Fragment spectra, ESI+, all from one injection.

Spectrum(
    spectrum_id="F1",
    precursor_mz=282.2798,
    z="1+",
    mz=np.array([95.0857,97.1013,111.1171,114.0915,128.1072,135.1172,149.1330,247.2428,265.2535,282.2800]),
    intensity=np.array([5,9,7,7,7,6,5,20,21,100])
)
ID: Lipid FA 18:1 amide (C18H35NO, [M+H]+), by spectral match. Retention 6.0 min.
Peak assignments: 95.0857: C7H11+ (C11H25NO lost) | 97.1013: C7H13+ (C11H23NO lost) | 111.1171: C8H15+ (C10H21NO lost) | 114.0915: C6H12NO+ (C12H24 lost) | 128.1072: C7H14NO+ (C11H22 lost) | 135.1172: C10H15+ (C8H21NO lost) | 149.1330: C11H17+ (C7H19NO lost) | 247.2428: C18H31+ (H2O + NH3 lost) | 265.2535: C18H33O+ (NH3 lost) | 282.2800: C18H36NO+ (precursor)

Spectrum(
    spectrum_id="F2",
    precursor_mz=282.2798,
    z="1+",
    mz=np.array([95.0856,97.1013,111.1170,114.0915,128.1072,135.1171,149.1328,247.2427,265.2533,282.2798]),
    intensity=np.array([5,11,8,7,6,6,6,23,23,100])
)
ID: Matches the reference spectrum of FA 18:1 amide: C18H35NO, ion [M+H]+. Retention 6.2 min.
Peak assignments: 95.0856: C7H11+ (C11H25NO lost) | 97.1013: C7H13+ (C11H23NO lost) | 111.1170: C8H15+ (C10H21NO lost) | 114.0915: C6H12NO+ (C12H24 lost) | 128.1072: C7H14NO+ (C11H22 lost) | 135.1171: C10H15+ (C8H21NO lost) | 149.1328: C11H17+ (C7H19NO lost) | 247.2427: C18H31+ (H2O + NH3 lost) | 265.2533: C18H33O+ (NH3 lost) | 282.2798: C18H36NO+ (precursor)

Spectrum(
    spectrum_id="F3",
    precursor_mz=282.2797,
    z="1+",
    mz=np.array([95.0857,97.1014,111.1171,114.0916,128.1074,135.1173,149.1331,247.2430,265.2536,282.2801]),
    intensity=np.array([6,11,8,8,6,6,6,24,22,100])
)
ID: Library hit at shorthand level: FA 18:1 amide | C18H35NO | [M+H]+. Double-bond position and branching are not determined. Retention 6.7 min.
Peak assignments: 95.0857: C7H11+ (C11H25NO lost) | 97.1014: C7H13+ (C11H23NO lost) | 111.1171: C8H15+ (C10H21NO lost) | 114.0916: C6H12NO+ (C12H24 lost) | 128.1074: C7H14NO+ (C11H22 lost) | 135.1173: C10H15+ (C8H21NO lost) | 149.1331: C11H17+ (C7H19NO lost) | 247.2430: C18H31+ (H2O + NH3 lost) | 265.2536: C18H33O+ (NH3 lost) | 282.2801: C18H36NO+ (precursor)

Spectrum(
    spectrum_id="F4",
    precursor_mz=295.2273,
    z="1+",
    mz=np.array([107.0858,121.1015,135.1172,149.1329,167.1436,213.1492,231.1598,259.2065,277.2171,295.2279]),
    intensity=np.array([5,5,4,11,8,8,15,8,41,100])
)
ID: The ion is C18H31O3+. Retention 7.0 min.
Peak assignments: 107.0858: C8H11+ (C10H20O3 lost) | 121.1015: C9H13+ (C9H18O3 lost) | 135.1172: C10H15+ (C8H16O3 lost) | 149.1329: C11H17+ (C7H14O3 lost) | 167.1436: C11H19O+ (C7H12O2 lost) | 213.1492: C12H21O3+ (C6H10 lost) | 259.2065: C18H27O+ (2 H2O lost) | 277.2171: C18H29O2+ (H2O lost) | 295.2279: C18H31O3+ (precursor)

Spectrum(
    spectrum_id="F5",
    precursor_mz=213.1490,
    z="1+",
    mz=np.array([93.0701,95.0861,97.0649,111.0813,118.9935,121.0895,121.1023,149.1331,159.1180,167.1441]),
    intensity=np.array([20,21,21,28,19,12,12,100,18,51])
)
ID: The ion is C12H21O3+. Retention 7.0 min.
Chance of each structure: Dodecanedioic acid, O=C(O)CCCCCCCCCCC(=O)O as [M+H-H2O]+ (30%) | oxacyclotridecane-2,3-dione, O=C1CCCCCCCCCCOC1=O as [M+H]+ (6%) | oxacyclotridecane-2,9-dione, O=C1CCCCCCC(=O)OCCCC1 as [M+H]+ (5%) | something else (59%)
Peak assignments: 93.0701: C7H9+ (C5H12O3 lost) | 95.0861: C7H11+ (C5H10O3 lost) | 97.0649: C6H9O+ (C6H12O2 lost) | 111.0813: C7H11O+ (C5H10O2 lost) | 121.1023: C9H13+ (C3H8O3 lost) | 149.1331: C11H17+ (CH2O2 + H2O lost) | 159.1180: C12H15+ (3 H2O lost) | 167.1441: C11H19O+ (CH2O2 lost)

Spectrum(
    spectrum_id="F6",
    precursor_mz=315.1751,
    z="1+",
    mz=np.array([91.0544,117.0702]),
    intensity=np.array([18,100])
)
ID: Formula only (level 4): ion C23H23O+; adduct uncertain. Retention 7.1 min.
Peak assignments: 91.0544: C7H7+ | 117.0702: C9H9+ (C14H14O lost)

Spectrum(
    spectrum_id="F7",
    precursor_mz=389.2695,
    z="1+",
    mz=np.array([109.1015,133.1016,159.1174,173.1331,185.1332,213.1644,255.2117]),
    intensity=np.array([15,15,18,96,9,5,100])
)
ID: The ion is C24H37O4+. Retention 7.3 min.
Peak assignments: 109.1015: C8H13+ | 133.1016: C10H13+ | 159.1174: C12H15+ | 173.1331: C13H17+ | 185.1332: C14H17+ | 213.1644: C16H21+ (C8H16O4 lost) | 255.2117: C19H27+ (C5H10O4 lost)

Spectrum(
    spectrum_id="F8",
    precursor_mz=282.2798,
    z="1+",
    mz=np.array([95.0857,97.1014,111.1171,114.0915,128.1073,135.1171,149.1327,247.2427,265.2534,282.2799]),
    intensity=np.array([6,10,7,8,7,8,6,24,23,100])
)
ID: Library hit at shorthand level: FA 18:1 amide | C18H35NO | [M+H]+. Retention 7.5 min.
Peak assignments: 95.0857: C7H11+ (C11H25NO lost) | 97.1014: C7H13+ (C11H23NO lost) | 111.1171: C8H15+ (C10H21NO lost) | 114.0915: C6H12NO+ (C12H24 lost) | 128.1073: C7H14NO+ (C11H22 lost) | 135.1171: C10H15+ (C8H21NO lost) | 149.1327: C11H17+ (C7H19NO lost) | 247.2427: C18H31+ (H2O + NH3 lost) | 265.2534: C18H33O+ (NH3 lost) | 282.2799: C18H36NO+ (precursor)

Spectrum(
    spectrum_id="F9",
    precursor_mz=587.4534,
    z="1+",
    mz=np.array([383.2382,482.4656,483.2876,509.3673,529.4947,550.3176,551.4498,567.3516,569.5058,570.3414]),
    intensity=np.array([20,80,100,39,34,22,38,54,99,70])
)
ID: Unassigned. Retention 7.7 min.

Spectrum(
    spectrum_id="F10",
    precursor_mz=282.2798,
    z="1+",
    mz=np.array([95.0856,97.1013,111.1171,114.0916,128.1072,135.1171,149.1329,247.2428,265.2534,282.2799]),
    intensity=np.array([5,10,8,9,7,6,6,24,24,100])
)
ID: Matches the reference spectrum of FA 18:1 amide: C18H35NO, ion [M+H]+. Retention 7.7 min.
Peak assignments: 95.0856: C7H11+ (C11H25NO lost) | 97.1013: C7H13+ (C11H23NO lost) | 111.1171: C8H15+ (C10H21NO lost) | 114.0916: C6H12NO+ (C12H24 lost) | 128.1072: C7H14NO+ (C11H22 lost) | 135.1171: C10H15+ (C8H21NO lost) | 149.1329: C11H17+ (C7H19NO lost) | 247.2428: C18H31+ (H2O + NH3 lost) | 265.2534: C18H33O+ (NH3 lost) | 282.2799: C18H36NO+ (precursor)

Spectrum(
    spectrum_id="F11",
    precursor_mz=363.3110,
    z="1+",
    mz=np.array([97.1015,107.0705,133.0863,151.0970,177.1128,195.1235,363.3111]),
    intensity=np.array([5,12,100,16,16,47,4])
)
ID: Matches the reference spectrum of 3,6,9,12-Tetraoxatetracosan-1-ol. Formula C20H42O5, ion [M+H]+, structure C(CCCCCCC)CCCCOCCOCCOCCOCCO. The spectrum does not place double bonds or branches. Retention 7.8 min.
Peak assignments: 151.0970: C6H15O4+ | 195.1235: C8H19O5+ (C12H24 lost) | 363.3111: C20H43O5+ (precursor)

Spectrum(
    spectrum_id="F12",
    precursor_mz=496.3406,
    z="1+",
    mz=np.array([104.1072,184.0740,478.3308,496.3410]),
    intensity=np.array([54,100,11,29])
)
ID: LPC 16:0, C24H50NO7P, [M+H]+; lysophosphatidylcholine by its class-specific fragments. Retention 7.8 min.
Peak assignments: 104.1072: C5H14NO+ | 184.0740: C5H15NO4P+ | 478.3308: C24H49NO6P+ (H2O lost) | 496.3410: C24H51NO7P+ (precursor)

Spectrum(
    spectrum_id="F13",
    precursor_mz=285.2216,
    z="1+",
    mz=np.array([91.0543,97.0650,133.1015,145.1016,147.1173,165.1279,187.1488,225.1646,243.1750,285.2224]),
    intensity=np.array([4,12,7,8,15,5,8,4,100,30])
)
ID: The ion is C20H29O+. Retention 8.0 min.
Peak assignments: 91.0543: C7H7+ (C13H22O lost) | 97.0650: C6H9O+ (C14H20 lost) | 133.1015: C10H13+ (C10H16O lost) | 145.1016: C11H13+ (C9H16O lost) | 147.1173: C11H15+ (C9H14O lost) | 165.1279: C11H17O+ (C9H12 lost) | 187.1488: C14H19+ (C6H10O lost) | 225.1646: C17H21+ (C3H8O lost) | 243.1750: C17H23O+ (C3H6 lost) | 285.2224: C20H29O+ (precursor)

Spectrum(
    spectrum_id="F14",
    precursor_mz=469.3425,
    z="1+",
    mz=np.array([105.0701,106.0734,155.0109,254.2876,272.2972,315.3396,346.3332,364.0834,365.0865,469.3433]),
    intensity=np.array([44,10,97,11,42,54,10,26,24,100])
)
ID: Unassigned. Retention 8.1 min.

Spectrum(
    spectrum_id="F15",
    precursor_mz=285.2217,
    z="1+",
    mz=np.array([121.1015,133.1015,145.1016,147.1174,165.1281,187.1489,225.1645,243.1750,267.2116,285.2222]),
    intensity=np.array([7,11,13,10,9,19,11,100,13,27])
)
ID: The ion is C20H29O+. Retention 8.1 min.
Peak assignments: 121.1015: C9H13+ (C11H16O lost) | 133.1015: C10H13+ (C10H16O lost) | 145.1016: C11H13+ (C9H16O lost) | 147.1174: C11H15+ (C9H14O lost) | 165.1281: C11H17O+ (C9H12 lost) | 187.1489: C14H19+ (C6H10O lost) | 225.1645: C17H21+ (C3H8O lost) | 243.1750: C17H23O+ (C3H6 lost) | 267.2116: C20H27+ (H2O lost) | 285.2222: C20H29O+ (precursor)

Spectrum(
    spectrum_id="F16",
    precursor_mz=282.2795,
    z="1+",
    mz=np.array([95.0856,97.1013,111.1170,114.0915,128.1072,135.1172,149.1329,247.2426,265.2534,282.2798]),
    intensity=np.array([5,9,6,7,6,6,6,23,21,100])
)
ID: FA 18:1 amide, C18H35NO, [M+H]+ (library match). Retention 8.2 min.
Peak assignments: 95.0856: C7H11+ (C11H25NO lost) | 97.1013: C7H13+ (C11H23NO lost) | 111.1170: C8H15+ (C10H21NO lost) | 114.0915: C6H12NO+ (C12H24 lost) | 128.1072: C7H14NO+ (C11H22 lost) | 135.1172: C10H15+ (C8H21NO lost) | 149.1329: C11H17+ (C7H19NO lost) | 247.2426: C18H31+ (H2O + NH3 lost) | 265.2534: C18H33O+ (NH3 lost) | 282.2798: C18H36NO+ (precursor)

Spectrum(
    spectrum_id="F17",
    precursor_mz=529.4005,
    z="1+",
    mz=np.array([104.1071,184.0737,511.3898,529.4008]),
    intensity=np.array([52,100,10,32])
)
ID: Precursor ion composition C32H53N2O4+; no structure assigned. Retention 8.3 min.
Peak assignments: 104.1071: C5H14NO+ | 184.0737: C9H12O4+• | 511.3898: C32H51N2O3+ (H2O lost) | 529.4008: C32H53N2O4+ (precursor)

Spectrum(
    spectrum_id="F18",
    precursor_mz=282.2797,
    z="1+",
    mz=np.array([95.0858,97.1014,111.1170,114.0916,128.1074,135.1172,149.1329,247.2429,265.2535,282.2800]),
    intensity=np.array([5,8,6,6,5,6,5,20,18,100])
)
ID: [M+H]+ of FA 18:1 amide, C18H35NO; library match, given at the level the spectrum supports. Retention 8.3 min.
Peak assignments: 95.0858: C7H11+ (C11H25NO lost) | 97.1014: C7H13+ (C11H23NO lost) | 111.1170: C8H15+ (C10H21NO lost) | 114.0916: C6H12NO+ (C12H24 lost) | 128.1074: C7H14NO+ (C11H22 lost) | 135.1172: C10H15+ (C8H21NO lost) | 149.1329: C11H17+ (C7H19NO lost) | 247.2429: C18H31+ (H2O + NH3 lost) | 265.2535: C18H33O+ (NH3 lost) | 282.2800: C18H36NO+ (precursor)

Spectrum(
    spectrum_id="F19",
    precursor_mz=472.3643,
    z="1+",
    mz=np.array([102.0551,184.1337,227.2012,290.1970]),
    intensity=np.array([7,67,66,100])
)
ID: The ion is C26H50NO6+. Retention 8.4 min.
Peak assignments: 102.0551: C4H8NO2+ | 184.1337: C10H18NO2+ | 227.2012: C14H27O2+ | 290.1970: C14H28NO5+ (C12H22O lost)

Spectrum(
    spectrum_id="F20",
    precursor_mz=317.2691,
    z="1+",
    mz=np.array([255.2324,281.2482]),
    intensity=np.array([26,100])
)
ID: C18H37O4+; most likely C18H36O4 as [M+H]+. No structure assigned. Retention 8.6 min.
Chance of each structure for C18H36O4 [M+H]+: 9,10-Dihydroxystearic acid, CCCCCCCCC(O)C(O)CCCCCCCC(=O)O (16%) | 2-hydroxyethyl 10-hydroxyhexadecanoate, CCCCCCC(O)CCCCCCCCC(=O)OCCO (9%) | O=C(CCCCCCCCCCCCCCCO)OCCO (in silico) (4%) | something else (71%)
Peak assignments: 255.2324: C16H31O2+ (C2H6O2 lost) | 281.2482: C18H33O2+ (2 H2O lost)

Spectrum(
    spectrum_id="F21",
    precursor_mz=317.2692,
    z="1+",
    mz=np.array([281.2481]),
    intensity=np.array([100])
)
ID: C18H37O4+; most likely C18H36O4 as [M+H]+. No structure assigned. Likely class: Fatty Acyls. Retention 8.8 min.
Chance of each structure for C18H36O4 [M+H]+: 9,10-Dihydroxystearic acid, CCCCCCCCC(O)C(O)CCCCCCCC(=O)O (16%) | 2-hydroxyethyl 10-hydroxyhexadecanoate, CCCCCCC(O)CCCCCCCCC(=O)OCCO (9%) | O=C(CCCCCCCCCCCCCCCO)OCCO (in silico) (4%) | something else (71%)
Peak assignments: 281.2481: C18H33O2+ (2 H2O lost)

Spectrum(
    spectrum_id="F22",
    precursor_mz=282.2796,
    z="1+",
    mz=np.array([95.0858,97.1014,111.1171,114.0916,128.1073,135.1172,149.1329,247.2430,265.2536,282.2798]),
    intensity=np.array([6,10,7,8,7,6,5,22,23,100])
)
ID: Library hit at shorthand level: FA 18:1 amide | C18H35NO | [M+H]+. Retention 9.2 min.
Peak assignments: 95.0858: C7H11+ (C11H25NO lost) | 97.1014: C7H13+ (C11H23NO lost) | 111.1171: C8H15+ (C10H21NO lost) | 114.0916: C6H12NO+ (C12H24 lost) | 128.1073: C7H14NO+ (C11H22 lost) | 135.1172: C10H15+ (C8H21NO lost) | 149.1329: C11H17+ (C7H19NO lost) | 247.2430: C18H31+ (H2O + NH3 lost) | 265.2536: C18H33O+ (NH3 lost) | 282.2798: C18H36NO+ (precursor)

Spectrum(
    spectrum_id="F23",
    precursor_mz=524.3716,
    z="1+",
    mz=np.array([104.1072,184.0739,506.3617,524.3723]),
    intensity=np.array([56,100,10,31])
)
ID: Level 3: LPC 18:0 | C26H54NO7P | [M+H]+. Retention 9.5 min.
Peak assignments: 104.1072: C5H14NO+ | 184.0739: C5H15NO4P+ | 506.3617: C26H53NO6P+ (H2O lost) | 524.3723: C26H55NO7P+ (precursor)

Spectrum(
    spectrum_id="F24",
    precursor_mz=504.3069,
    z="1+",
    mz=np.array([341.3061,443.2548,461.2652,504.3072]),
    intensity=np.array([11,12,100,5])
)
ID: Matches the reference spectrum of LPE 18:0: C23H48NO7P, ion [M+Na]+. Branching and the place of the chain on the backbone are not determined. Retention 9.6 min.
Peak assignments: 341.3061: C21H41O3+ (C2H7NNaO4P lost) | 443.2548: C21H41NaO6P+ (C2H7NO lost) | 461.2652: C21H43NaO7P+ (C2H5N lost) | 504.3072: C23H48NNaO7P+ (precursor)

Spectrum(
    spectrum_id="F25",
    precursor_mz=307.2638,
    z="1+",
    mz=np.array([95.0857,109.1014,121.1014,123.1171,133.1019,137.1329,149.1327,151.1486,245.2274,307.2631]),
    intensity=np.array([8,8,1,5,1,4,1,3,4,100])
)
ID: The ion is C20H35O2+. Retention 9.7 min.
Peak assignments: 95.0857: C7H11+ | 109.1014: C8H13+ (C12H22O2 lost) | 121.1014: C9H13+ (C11H22O2 lost) | 123.1171: C9H15+ (C11H20O2 lost) | 133.1019: C10H13+ (C10H22O2 lost) | 137.1329: C10H17+ (C10H18O2 lost) | 149.1327: C11H17+ (C9H18O2 lost) | 151.1486: C11H19+ (C9H16O2 lost) | 245.2274: C18H29+ (C2H6O2 lost) | 307.2631: C20H35O2+ (precursor)

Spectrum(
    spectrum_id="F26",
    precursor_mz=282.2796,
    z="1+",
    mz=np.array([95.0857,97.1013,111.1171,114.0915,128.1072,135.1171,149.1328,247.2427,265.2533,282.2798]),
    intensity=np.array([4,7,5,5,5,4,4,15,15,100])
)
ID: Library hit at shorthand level: FA 18:1 amide | C18H35NO | [M+H]+. Retention 9.7 min.
Peak assignments: 95.0857: C7H11+ (C11H25NO lost) | 97.1013: C7H13+ (C11H23NO lost) | 111.1171: C8H15+ (C10H21NO lost) | 114.0915: C6H12NO+ (C12H24 lost) | 128.1072: C7H14NO+ (C11H22 lost) | 135.1171: C10H15+ (C8H21NO lost) | 149.1328: C11H17+ (C7H19NO lost) | 247.2427: C18H31+ (H2O + NH3 lost) | 265.2533: C18H33O+ (NH3 lost) | 282.2798: C18H36NO+ (precursor)

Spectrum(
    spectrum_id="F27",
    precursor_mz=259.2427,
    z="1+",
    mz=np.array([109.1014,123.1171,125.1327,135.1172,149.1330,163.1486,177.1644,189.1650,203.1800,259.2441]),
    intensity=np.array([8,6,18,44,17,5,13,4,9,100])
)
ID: The ion is C19H31+. Retention 9.8 min.
Peak assignments: 109.1014: C8H13+ (C11H18 lost) | 123.1171: C9H15+ (C10H16 lost) | 125.1327: C9H17+ (C10H14 lost) | 135.1172: C10H15+ (C9H16 lost) | 149.1330: C11H17+ (C8H14 lost) | 163.1486: C12H19+ (C7H12 lost) | 177.1644: C13H21+ (C6H10 lost) | 189.1650: C14H21+ (C5H10 lost) | 203.1800: C15H23+ (C4H8 lost) | 259.2441: C19H31+ (precursor)

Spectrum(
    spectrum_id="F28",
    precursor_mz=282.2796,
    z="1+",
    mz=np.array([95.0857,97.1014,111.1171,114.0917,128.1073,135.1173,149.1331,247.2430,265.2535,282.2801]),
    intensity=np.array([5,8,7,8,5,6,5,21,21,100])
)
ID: [M+H]+ of FA 18:1 amide, C18H35NO; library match, given at the level the spectrum supports. Retention 9.9 min.
Peak assignments: 95.0857: C7H11+ (C11H25NO lost) | 97.1014: C7H13+ (C11H23NO lost) | 111.1171: C8H15+ (C10H21NO lost) | 114.0917: C6H12NO+ (C12H24 lost) | 128.1073: C7H14NO+ (C11H22 lost) | 135.1173: C10H15+ (C8H21NO lost) | 149.1331: C11H17+ (C7H19NO lost) | 247.2430: C18H31+ (H2O + NH3 lost) | 265.2535: C18H33O+ (NH3 lost) | 282.2801: C18H36NO+ (precursor)

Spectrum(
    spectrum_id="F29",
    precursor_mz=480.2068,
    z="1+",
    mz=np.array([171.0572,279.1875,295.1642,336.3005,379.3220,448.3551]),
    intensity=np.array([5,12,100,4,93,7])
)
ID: No confident match or formula. Retention 10.0 min.

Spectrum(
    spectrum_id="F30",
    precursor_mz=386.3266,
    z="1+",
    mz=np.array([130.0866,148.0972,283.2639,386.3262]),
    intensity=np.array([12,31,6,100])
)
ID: Best ion formula, uncertain: C22H44NO4+. Retention 10.2 min.
Peak assignments: 130.0866: C6H12NO2+ | 148.0972: C6H14NO3+ | 283.2639: C18H35O2+ (C4H9NO2 lost) | 386.3262: C22H44NO4+ (precursor)

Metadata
Organism: Homo sapiens
Mass spectrometer: LTQ Orbitrap Velos
Study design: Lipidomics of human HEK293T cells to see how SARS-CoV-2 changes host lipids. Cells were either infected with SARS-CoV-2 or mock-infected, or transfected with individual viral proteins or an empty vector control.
Material: cells
Strain: HEK293T-ACE2
Treatment: mock infection
Project: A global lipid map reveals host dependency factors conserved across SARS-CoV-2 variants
